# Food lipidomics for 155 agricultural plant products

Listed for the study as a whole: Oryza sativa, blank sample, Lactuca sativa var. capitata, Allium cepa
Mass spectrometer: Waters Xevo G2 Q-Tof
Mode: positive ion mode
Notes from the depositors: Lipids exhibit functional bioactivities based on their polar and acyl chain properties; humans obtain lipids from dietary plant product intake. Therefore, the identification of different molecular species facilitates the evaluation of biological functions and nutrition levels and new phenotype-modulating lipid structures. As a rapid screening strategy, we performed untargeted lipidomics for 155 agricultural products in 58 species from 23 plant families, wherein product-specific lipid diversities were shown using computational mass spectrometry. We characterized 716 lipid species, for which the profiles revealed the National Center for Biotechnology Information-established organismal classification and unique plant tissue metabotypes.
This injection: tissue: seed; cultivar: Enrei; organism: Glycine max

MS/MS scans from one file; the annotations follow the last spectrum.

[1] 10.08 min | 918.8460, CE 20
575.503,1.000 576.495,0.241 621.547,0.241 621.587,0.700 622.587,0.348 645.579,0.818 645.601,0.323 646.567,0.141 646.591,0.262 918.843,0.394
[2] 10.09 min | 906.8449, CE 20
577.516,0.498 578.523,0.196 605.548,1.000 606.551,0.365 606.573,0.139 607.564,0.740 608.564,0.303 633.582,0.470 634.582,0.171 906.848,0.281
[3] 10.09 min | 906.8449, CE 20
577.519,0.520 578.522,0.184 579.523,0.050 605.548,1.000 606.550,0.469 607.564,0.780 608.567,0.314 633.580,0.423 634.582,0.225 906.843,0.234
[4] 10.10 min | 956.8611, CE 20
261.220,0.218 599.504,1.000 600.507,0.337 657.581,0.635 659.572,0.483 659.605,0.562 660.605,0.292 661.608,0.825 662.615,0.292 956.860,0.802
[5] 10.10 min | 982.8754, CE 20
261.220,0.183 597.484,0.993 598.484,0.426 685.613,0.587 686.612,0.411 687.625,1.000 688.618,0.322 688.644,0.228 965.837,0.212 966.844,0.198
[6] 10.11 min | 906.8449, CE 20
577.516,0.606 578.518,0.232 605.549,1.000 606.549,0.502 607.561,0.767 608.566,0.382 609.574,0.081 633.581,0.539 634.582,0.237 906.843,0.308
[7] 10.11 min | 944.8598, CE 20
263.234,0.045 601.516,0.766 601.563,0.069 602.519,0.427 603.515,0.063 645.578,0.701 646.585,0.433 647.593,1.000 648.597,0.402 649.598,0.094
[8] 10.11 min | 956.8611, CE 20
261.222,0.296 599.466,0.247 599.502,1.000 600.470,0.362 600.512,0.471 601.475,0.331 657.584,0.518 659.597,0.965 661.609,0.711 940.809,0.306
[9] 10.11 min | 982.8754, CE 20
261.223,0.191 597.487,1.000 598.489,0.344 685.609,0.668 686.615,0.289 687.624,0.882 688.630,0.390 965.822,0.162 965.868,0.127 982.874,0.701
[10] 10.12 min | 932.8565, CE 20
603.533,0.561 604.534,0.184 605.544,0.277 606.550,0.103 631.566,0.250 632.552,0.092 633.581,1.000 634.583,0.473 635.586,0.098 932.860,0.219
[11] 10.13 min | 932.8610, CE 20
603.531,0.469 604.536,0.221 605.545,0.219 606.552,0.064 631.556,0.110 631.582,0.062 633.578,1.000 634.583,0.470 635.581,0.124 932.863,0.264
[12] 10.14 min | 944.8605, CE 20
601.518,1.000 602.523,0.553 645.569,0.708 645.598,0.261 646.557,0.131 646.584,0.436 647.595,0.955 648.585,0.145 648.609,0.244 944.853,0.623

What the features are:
1 (918.8460): Level 3: TG 55:2 | C58H108O6 | [M+NH4]+.
Peak formulas, by exact mass: 575.503: C37H67O4+; 621.547: C39H73O5+; 645.579: C42H77O4+; 645.601: C39H81O6+; 646.591: C42H78O4+•; 918.843: C58H112NO6+ precursor
2 (906.8449): The ion is C57H112NO6+.
Peak formulas, by exact mass: 577.516: C37H69O4+; 605.548: C39H73O4+; 607.564: C39H75O4+; 633.582: C41H77O4+; 906.848: C57H112NO6+ precursor
3 (906.8449): Level 3: TG 54:1 | C57H108O6 | [M+NH4]+.
Peak formulas, by exact mass: 577.519: C37H69O4+; 605.548: C39H73O4+; 607.564: C39H75O4+; 633.580: C41H77O4+; 906.843: C57H112NO6+ precursor
4 (956.8611): The ion is C61H114NO6+. Class: Glycerolipids. (p = 0.99).
Peak formulas, by exact mass: 261.220: C18H29O+; 599.504: C39H67O4+; 657.581: C43H77O4+; 660.605: C43H80O4+•; 956.860: C61H114NO6+ precursor
5 (982.8754): The ion is C63H116NO6+. Class: Glycerolipids.
Peak formulas, by exact mass: 261.220: C18H29O+; 597.484: C39H65O4+; 598.484: C38H64NO4+; 685.613: C45H81O4+; 686.612: C44H80NO4+; 687.625: C45H83O4+; 688.644: C41H86NO6+; 966.844: C62H112NO6+
6 (906.8449): The ion is C57H112NO6+. Class: Glycerolipids. (p = 1.00).
Peak formulas, by exact mass: 577.516: C37H69O4+; 605.549: C39H73O4+; 606.549: C38H72NO4+; 633.581: C41H77O4+; 906.843: C57H112NO6+ precursor
7 (944.8598): triacylglycerol; TG 57:3; C60H110O6; [M+NH4]+.
Peak formulas, by exact mass: 601.516: C39H69O4+; 645.578: C42H77O4+
8 (956.8611): Level 3: TG 58:4 | C61H110O6 | [M+NH4]+.
Peak formulas, by exact mass: 261.222: C18H29O+; 599.502: C39H67O4+; 600.512: C39H68O4+•; 657.584: C43H77O4+; 659.597: C43H79O4+; 661.609: C43H81O4+
9 (982.8754): Lipid: TG 60:5 (C63H112O6, [M+NH4]+).
Peak formulas, by exact mass: 597.487: C39H65O4+; 685.609: C45H81O4+; 687.624: C45H83O4+; 982.874: C63H116NO6+ precursor
10 (932.8565): Level 3: TG 56:2 | C59H110O6 | [M+NH4]+.
Peak formulas, by exact mass: 603.533: C39H71O4+; 631.566: C41H75O4+; 633.581: C41H77O4+; 932.860: C59H114NO6+ precursor
11 (932.8610): Level 3: TG 56:2 | C59H110O6 | [M+NH4]+.
Peak formulas, by exact mass: 603.531: C39H71O4+; 631.556: C40H73NO4+•; 633.578: C41H77O4+; 932.863: C59H114NO6+ precursor
12 (944.8605): Precursor ion composition C60H114NO6+; no structure assigned.
Peak formulas, by exact mass: 601.518: C39H69O4+; 645.569: C41H75NO4+•; 646.557: C41H74O5+•; 647.595: C42H79O4+
